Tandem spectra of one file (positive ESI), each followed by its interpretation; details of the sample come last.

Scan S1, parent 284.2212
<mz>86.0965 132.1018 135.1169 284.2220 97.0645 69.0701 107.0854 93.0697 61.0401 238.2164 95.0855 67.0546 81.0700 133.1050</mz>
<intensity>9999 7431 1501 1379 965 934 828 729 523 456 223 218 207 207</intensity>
<ann>"C5H12N+" "C6H14NO2+" "C10H15+" "C16H30NO3+ (precursor)" "C6H9O+" "C5H9+" "C8H11+" "C7H9+" "" "C15H28NO+ (loss of CH2O2)" "" "" "" ""</ann>
Annotation: Likely formula C16H29NO3 ([M+H]+, ion C16H30NO3+). Class: Carboxylic acids and derivatives. Elutes at 5.7 min.

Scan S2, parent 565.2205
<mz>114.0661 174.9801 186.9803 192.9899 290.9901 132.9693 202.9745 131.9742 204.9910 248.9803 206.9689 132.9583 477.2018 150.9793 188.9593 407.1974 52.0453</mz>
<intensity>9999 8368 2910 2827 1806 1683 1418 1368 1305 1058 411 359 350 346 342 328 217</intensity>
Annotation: Unknown. Elutes at 5.8 min.

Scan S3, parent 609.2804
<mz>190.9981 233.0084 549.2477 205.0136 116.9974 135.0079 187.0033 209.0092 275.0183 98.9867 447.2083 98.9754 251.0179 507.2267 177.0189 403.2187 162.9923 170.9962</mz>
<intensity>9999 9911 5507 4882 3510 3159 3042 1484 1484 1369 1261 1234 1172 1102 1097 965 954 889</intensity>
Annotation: No annotation. Elutes at 5.8 min.

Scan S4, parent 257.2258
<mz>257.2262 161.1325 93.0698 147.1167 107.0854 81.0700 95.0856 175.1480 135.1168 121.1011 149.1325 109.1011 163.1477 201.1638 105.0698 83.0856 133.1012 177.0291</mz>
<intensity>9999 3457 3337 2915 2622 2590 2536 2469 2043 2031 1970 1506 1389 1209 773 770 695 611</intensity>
<ann>"C19H29+ (precursor)" "C12H17+ (loss of C7H12)" "C7H9+" "C11H15+" "C8H11+" "C6H9+" "C7H11+" "C13H19+ (loss of C6H10)" "C10H15+" "C9H13+" "C11H17+" "C8H13+" "C12H19+ (loss of C7H10)" "C15H21+ (loss of C4H8)" "C8H9+" "C6H11+" "C10H13+" ""</ann>
Annotation: Composition C19H29+; not identified further. Elutes at 5.8 min.
Structure candidates, most likely first: Androstane-3,17-diol, CC12CCC3C(CCC4CC(O)CCC43C)C1CCC2O as [M+H-2H2O]+: 0.08; CC12CCCC1C1CC=C3CC(O)CCC3(C)C1CC2 as [M+H-H2O]+: 0.08; CC12CCCC=C1CCC1C2CCC2(C)C(O)CCC12 as [M+H-H2O]+: 0.08; not listed: 0.76

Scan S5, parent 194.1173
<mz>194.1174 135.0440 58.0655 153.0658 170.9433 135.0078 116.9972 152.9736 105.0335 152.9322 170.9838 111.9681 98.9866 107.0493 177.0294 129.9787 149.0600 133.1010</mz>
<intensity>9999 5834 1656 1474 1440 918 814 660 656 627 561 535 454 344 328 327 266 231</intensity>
<ann>"C11H16NO2+ (precursor)" "C8H7O2+ (loss of C3H9N)" "C3H8N+" "" "" "" "" "" "C7H5O+ (loss of C4H11NO)" "" "" "" "" "C7H7O+ (loss of C4H9NO)" "" "" "C9H9O2+ (loss of C2H7N)" ""</ann>
Annotation: Composition C11H16NO2+; not identified further. Elutes at 5.8 min.

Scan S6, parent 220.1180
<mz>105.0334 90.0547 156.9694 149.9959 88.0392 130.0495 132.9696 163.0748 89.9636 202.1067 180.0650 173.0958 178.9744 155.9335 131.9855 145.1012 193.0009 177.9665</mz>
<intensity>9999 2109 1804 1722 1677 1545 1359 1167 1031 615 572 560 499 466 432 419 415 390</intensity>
<ann>"C7H5O+" "C3H8NO2+" "" "" "C3H6NO2+" "C5H8NO3+ (loss of C4H10O2)" "" "" "" "C9H16NO4+ (loss of H2O)" "" "" "" "" "" "" "" ""</ann>
Annotation: Likely formula C9H17NO5 ([M+H]+, ion C9H18NO5+). Elutes at 5.9 min.
Structure candidates for C9H17NO5 [M+H]+, most likely first: pantothenic acid, CC(C)(CO)C(O)C(=O)NCCC(=O)O: 0.08; 2-[(2,4-dihydroxy-3,3-dimethylbutanoyl)amino]propanoic acid, CC(NC(=O)C(O)C(C)(C)CO)C(=O)O: 0.05; not listed: 0.87

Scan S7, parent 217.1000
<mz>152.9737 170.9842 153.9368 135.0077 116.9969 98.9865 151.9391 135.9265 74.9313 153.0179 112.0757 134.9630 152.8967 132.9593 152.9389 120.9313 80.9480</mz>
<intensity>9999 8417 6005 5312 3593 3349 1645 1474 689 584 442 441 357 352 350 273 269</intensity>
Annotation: Unknown. Elutes at 6.1 min.

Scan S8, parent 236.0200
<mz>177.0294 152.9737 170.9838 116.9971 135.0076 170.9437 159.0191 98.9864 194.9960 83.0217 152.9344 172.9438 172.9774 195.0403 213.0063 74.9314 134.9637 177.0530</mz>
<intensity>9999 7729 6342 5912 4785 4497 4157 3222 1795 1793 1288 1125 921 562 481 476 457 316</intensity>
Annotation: No confident match or formula. Elutes at 6.1 min.

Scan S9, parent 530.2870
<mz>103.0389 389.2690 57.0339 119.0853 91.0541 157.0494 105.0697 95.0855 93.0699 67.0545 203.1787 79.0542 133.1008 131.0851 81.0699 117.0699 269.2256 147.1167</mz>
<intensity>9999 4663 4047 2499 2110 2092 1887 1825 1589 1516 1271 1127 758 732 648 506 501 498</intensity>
<ann>"C4H7O3+" "C24H37O4+" "C3H5O+" "C9H11+" "C7H7+" "C7H9O4+" "C8H9+" "C7H11+" "C7H9+" "C5H7+" "C15H23+" "C6H7+" "C10H13+" "C10H11+" "C6H9+" "C9H9+" "C20H29+" "C11H15+"</ann>
Annotation: Composition C26H45NO8P+; not identified further. Class: Glycerophospholipids. Elutes at 6.2 min.

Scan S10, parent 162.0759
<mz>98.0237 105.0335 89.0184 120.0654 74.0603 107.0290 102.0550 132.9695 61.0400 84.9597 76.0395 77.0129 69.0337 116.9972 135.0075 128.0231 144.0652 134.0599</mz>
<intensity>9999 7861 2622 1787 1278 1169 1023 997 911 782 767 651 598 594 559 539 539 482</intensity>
<ann>"C4H4NO2+ (loss of C2H8O2)" "" "" "C4H10NO3+ (loss of C2H2O)" "C3H8NO+ (loss of C3H4O3)" "" "C4H8NO2+ (loss of C2H4O2)" "" "" "" "C2H6NO2+ (loss of C4H6O2)" "" "C4H5O+ (loss of C2H7NO3)" "" "" "" "C6H10NO3+ (loss of H2O)" ""</ann>
Annotation: Likely formula C6H11NO4 ([M+H]+, ion C6H12NO4+). Elutes at 6.3 min.
Structure candidates for C6H11NO4 [M+H]+, most likely first: N-acetyl-threonine, CC(=O)NC(C(=O)O)C(C)O: 0.06; 3-hydroxybutyroyl glycine, CC(O)CC(=O)NCC(=O)O: 0.04; not listed: 0.90

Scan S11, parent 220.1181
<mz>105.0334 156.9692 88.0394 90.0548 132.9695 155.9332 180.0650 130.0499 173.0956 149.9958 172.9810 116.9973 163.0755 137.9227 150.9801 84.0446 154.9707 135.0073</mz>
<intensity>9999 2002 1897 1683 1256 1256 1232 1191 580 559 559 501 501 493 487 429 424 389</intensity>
<ann>"C7H5O+" "" "C3H6NO2+" "C3H8NO2+" "" "" "" "C5H8NO3+ (loss of C4H10O2)" "" "" "" "" "" "" "" "C4H6NO+" "" ""</ann>
Annotation: Likely formula C9H17NO5 ([M+H]+, ion C9H18NO5+). Elutes at 6.4 min.
Structure candidates for C9H17NO5 [M+H]+, most likely first: pantothenic acid, CC(C)(CO)C(O)C(=O)NCCC(=O)O: 0.08; 2-[(2,4-dihydroxy-3,3-dimethylbutanoyl)amino]propanoic acid, CC(NC(=O)C(O)C(C)(C)CO)C(=O)O: 0.05; not listed: 0.87

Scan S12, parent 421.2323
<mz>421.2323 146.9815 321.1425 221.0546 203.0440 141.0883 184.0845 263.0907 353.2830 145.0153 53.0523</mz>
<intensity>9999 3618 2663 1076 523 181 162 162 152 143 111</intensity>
<ann>"C18H39NaO7P+ (precursor)" "C2H5NaO4P+" "C12H27NaO6P+" "C6H15NaO5P+" "C6H13NaO4P+" "C6H14NaO2+" "" "" "" "" ""</ann>
Annotation: Likely formula C18H39O7P ([M+Na]+, ion C18H39NaO7P+). Class: Organic phosphoric acids and derivatives. Elutes at 6.4 min.
Structure candidates for C18H39O7P [M+Na]+, most likely first: Tri(butoxyethyl)phosphate, CCCCOCCOP(=O)(OCCOCCCC)OCCOCCCC: 0.17; not listed: 0.83

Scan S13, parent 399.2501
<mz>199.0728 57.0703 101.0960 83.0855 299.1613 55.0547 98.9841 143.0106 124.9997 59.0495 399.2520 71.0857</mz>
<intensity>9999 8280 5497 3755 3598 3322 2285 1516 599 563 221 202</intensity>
<ann>"C6H16O5P+" "C4H9+ (piece *CCCC)" "C6H13O+ (piece *CCOCCCC)" "C6H11+" "C12H28O6P+ (piece *OP(=O)(OCCOCCCC)OCCOCCCC)" "C4H7+" "H4O4P+" "C2H8O5P+" "C2H6O4P+" "C3H7O+" "C18H40O7P+ (precursor)" ""</ann>
Annotation: [M+H]+ of C18H39O7P: Tri(butoxyethyl)phosphate, CCCCOCCOP(=O)(OCCOCCCC)OCCOCCCC. Class: Organic phosphoric acids and derivatives. Elutes at 6.4 min.
Structure candidates for C18H39O7P [M+H]+, most likely first: Tri(butoxyethyl)phosphate, CCCCOCCOP(=O)(OCCOCCCC)OCCOCCCC: 0.97; not listed: 0.03

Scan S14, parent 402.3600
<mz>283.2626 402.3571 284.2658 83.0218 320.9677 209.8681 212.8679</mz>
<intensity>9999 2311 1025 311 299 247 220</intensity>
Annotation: No confident match or formula. Elutes at 6.4 min.

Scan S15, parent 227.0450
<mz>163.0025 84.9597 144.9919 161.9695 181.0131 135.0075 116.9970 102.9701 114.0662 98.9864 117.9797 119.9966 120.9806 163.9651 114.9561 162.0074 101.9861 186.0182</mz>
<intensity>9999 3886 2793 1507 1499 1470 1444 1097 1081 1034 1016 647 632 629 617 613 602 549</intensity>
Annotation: No confident match or formula. Elutes at 6.5 min.

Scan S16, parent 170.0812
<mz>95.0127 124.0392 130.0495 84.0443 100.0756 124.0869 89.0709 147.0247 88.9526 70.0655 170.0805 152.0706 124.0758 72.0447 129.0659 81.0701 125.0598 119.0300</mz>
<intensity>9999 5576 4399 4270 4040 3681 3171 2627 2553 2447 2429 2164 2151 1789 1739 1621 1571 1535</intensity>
<ann>"C5H3O2+ (loss of C3H9NO)" "C6H6NO2+ (loss of C2H6O)" "C5H8NO3+ (loss of C3H4)" "C4H6NO+ (loss of C4H6O2)" "C5H10NO+ (loss of C3H2O2)" "" "" "" "" "C4H8N+" "C8H12NO3+ (precursor)" "C8H10NO2+ (loss of H2O)" "C7H10NO+ (loss of CH2O2)" "C3H6NO+ (loss of C5H6O2)" "" "C6H9+ (loss of C2H3NO3)" "C7H9O2+ (loss of CH3NO)" ""</ann>
Annotation: Composition C8H12NO3+; not identified further. Elutes at 6.5 min.

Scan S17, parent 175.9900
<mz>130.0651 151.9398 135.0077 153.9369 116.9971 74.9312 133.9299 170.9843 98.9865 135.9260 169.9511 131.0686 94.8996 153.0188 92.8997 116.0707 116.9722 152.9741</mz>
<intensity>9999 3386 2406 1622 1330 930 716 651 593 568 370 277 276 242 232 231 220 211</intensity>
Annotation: Unassigned. Elutes at 6.6 min.

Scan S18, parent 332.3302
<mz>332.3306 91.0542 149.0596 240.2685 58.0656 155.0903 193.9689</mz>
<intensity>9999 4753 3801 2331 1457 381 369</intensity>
<ann>"C23H42N+ (precursor)" "C7H7+" "" "C16H34N+ (loss of C7H8)" "C3H8N+" "" ""</ann>
Annotation: [M]+ of C23H42N: Benzyl-dimethyl-tetradecylammonium, CCCCCCCCCCCCCC[N+](C)(C)Cc1ccccc1, or an isomer much like it. Class: Benzene and substituted derivatives. Elutes at 6.6 min.
Structure candidates for C23H42N [M]+, most likely first: Benzyl-dimethyl-tetradecylammonium, CCCCCCCCCCCCCC[N+](C)(C)Cc1ccccc1: 0.98; not listed: 0.02

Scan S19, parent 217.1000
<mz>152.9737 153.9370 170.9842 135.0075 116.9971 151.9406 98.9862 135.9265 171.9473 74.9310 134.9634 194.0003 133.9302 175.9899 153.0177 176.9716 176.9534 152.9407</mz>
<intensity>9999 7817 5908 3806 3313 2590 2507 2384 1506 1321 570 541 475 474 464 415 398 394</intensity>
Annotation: No annotation. Elutes at 6.7 min.

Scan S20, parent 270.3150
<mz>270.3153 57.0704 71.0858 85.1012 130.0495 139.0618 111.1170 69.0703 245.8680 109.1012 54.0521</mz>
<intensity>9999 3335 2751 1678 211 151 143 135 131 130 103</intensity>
<ann>"C18H40N+ (precursor)" "C4H9+" "C5H11+" "C6H13+" "" "" "C8H15+" "C5H9+" "" "" ""</ann>
Annotation: Composition C18H40N+; not identified further. Class: Organonitrogen compounds. Elutes at 6.8 min.

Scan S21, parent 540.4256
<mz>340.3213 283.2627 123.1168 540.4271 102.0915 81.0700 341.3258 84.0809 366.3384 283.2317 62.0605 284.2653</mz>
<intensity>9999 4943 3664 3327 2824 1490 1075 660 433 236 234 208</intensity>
<ann>"C21H42NO2+" "C18H35O2+" "C9H15+" "C31H58NO6+ (precursor)" "C5H12NO+" "C6H9+" "" "C5H10N+" "" "" "" ""</ann>
Annotation: Composition C31H58NO6+; not identified further. Class: Fatty Acyls. Elutes at 6.9 min.

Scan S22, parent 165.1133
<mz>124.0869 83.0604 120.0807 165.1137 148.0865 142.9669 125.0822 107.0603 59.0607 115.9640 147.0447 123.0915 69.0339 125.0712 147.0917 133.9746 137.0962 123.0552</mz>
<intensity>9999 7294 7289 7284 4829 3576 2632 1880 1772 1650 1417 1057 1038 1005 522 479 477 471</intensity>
<ann>"C6H10N3+ (loss of C2H3N)" "C4H7N2+ (loss of C4H6N2)" "" "C8H13N4+ (precursor)" "C8H10N3+ (loss of NH3)" "" "C5H9N4+ (loss of C3H4)" "C6H7N2+ (loss of C2H6N2)" "C2H7N2+" "" "" "C7H11N2+ (loss of CH2N2)" "" "" "" "" "" ""</ann>
Annotation: Composition C8H13N4+; not identified further. Elutes at 7.5 min.

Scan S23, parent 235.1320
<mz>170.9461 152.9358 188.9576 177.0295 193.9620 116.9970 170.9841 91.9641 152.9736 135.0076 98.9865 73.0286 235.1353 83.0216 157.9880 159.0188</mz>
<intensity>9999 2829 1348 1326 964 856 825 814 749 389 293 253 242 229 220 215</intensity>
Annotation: No confident match or formula. Elutes at 7.6 min.

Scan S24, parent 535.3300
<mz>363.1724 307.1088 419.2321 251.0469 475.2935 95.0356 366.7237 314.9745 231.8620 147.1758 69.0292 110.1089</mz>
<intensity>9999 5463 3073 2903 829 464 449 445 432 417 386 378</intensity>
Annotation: Unknown. Elutes at 7.7 min.

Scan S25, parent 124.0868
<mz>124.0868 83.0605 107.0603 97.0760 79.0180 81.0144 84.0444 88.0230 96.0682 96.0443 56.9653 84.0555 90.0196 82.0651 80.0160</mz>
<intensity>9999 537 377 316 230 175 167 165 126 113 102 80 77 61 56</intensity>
<ann>"C6H10N3+ (precursor)" "C4H7N2+ (loss of C2H3N)" "C6H7N2+ (loss of NH3)" "C5H9N2+ (loss of HCN)" "" "" "" "" "" "" "" "C3H6N3+ (loss of C3H4)" "" "C5H8N+ (loss of CH2N2)" ""</ann>
Annotation: Composition C6H10N3+; not identified further. Class: Diazines. Elutes at 7.8 min.

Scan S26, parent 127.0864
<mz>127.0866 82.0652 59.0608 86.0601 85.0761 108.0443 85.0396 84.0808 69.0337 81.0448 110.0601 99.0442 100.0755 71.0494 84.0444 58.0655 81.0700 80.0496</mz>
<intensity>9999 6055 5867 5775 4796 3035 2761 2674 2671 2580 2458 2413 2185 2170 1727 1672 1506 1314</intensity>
<ann>"C6H11N2O+ (precursor)" "C5H8N+ (loss of CH3NO)" "C2H7N2+ (loss of C4H4O)" "C4H8NO+ (loss of C2H3N)" "C4H9N2+ (loss of C2H2O)" "" "C3H5N2O+ (loss of C3H6)" "C5H10N+ (loss of HNCO)" "C4H5O+ (loss of C2H6N2)" "C4H5N2+ (loss of C2H6O)" "C6H8NO+ (loss of NH3)" "" "C5H10NO+ (loss of HCN)" "C4H7O+ (loss of C2H4N2)" "C4H6NO+ (loss of C2H5N)" "C3H8N+ (loss of C3H3NO)" "" "C5H6N+ (loss of CH5NO)"</ann>
Annotation: Composition C6H11N2O+; not identified further. Elutes at 8.2 min.

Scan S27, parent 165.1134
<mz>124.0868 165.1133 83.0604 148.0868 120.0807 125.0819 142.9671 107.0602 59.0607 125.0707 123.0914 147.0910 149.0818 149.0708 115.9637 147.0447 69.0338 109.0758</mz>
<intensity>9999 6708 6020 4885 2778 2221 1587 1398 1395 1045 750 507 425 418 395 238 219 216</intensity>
<ann>"C6H10N3+ (loss of C2H3N)" "C8H13N4+ (precursor)" "C4H7N2+ (loss of C4H6N2)" "C8H10N3+ (loss of NH3)" "" "C5H9N4+ (loss of C3H4)" "" "C6H7N2+ (loss of C2H6N2)" "C2H7N2+" "" "C7H11N2+ (loss of CH2N2)" "" "C7H9N4+ (loss of CH4)" "" "" "" "" ""</ann>
Annotation: Composition C8H13N4+; not identified further. Elutes at 8.5 min.

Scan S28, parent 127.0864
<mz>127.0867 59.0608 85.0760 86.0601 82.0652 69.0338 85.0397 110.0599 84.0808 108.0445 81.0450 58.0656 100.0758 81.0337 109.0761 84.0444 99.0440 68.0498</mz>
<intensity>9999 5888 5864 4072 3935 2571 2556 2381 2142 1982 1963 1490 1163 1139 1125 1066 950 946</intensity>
<ann>"C6H11N2O+ (precursor)" "C2H7N2+ (loss of C4H4O)" "C4H9N2+ (loss of C2H2O)" "C4H8NO+ (loss of C2H3N)" "C5H8N+ (loss of CH3NO)" "C4H5O+ (loss of C2H6N2)" "C3H5N2O+ (loss of C3H6)" "C6H8NO+ (loss of NH3)" "C5H10N+ (loss of HNCO)" "" "C4H5N2+ (loss of C2H6O)" "C3H8N+ (loss of C3H3NO)" "C5H10NO+ (loss of HCN)" "C5H5O+ (loss of CH6N2)" "C6H9N2+ (loss of H2O)" "C4H6NO+ (loss of C2H5N)" "" "C4H6N+ (loss of C2H5NO)"</ann>
Annotation: Composition C6H11N2O+; not identified further. Elutes at 8.7 min.

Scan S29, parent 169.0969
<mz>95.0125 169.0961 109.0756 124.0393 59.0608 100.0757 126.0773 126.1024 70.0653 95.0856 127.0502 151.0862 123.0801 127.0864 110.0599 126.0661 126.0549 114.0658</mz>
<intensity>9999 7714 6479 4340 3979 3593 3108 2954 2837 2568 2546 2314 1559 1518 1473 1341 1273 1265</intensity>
<ann>"C5H3O2+ (loss of C3H10N2)" "C8H13N2O2+ (precursor)" "C6H9N2+ (loss of C2H4O2)" "C6H6NO2+ (loss of C2H7N)" "C2H7N2+" "C5H10NO+ (loss of C3H3NO)" "" "" "C4H8N+ (loss of C4H5NO2)" "C7H11+ (loss of CH2N2O2)" "C5H7N2O2+ (loss of C3H6)" "C8H11N2O+ (loss of H2O)" "" "C6H11N2O+ (loss of C2H2O)" "C6H8NO+ (loss of C2H5NO)" "" "C6H8NO2+ (loss of C2H5N)" ""</ann>
Annotation: Likely formula C8H12N2O2 ([M+H]+, ion C8H13N2O2+). Elutes at 8.7 min.
Structure candidates for C8H12N2O2 [M+H]+, most likely first: N-(3-aminopropyl)furan-2-carboxamide, NCCCNC(=O)c1ccco1: 0.49; not listed: 0.51

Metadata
Organism or sample type: Homo sapiens
Acquired on: Q Exactive
Preparation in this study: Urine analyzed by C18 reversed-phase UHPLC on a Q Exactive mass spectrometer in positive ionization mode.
Material: urine
Clinical group: type 1 diabetes
Method: C18 RP-UHPLC positive mode, Q Exactive
Project: SEED Grants - - Urine
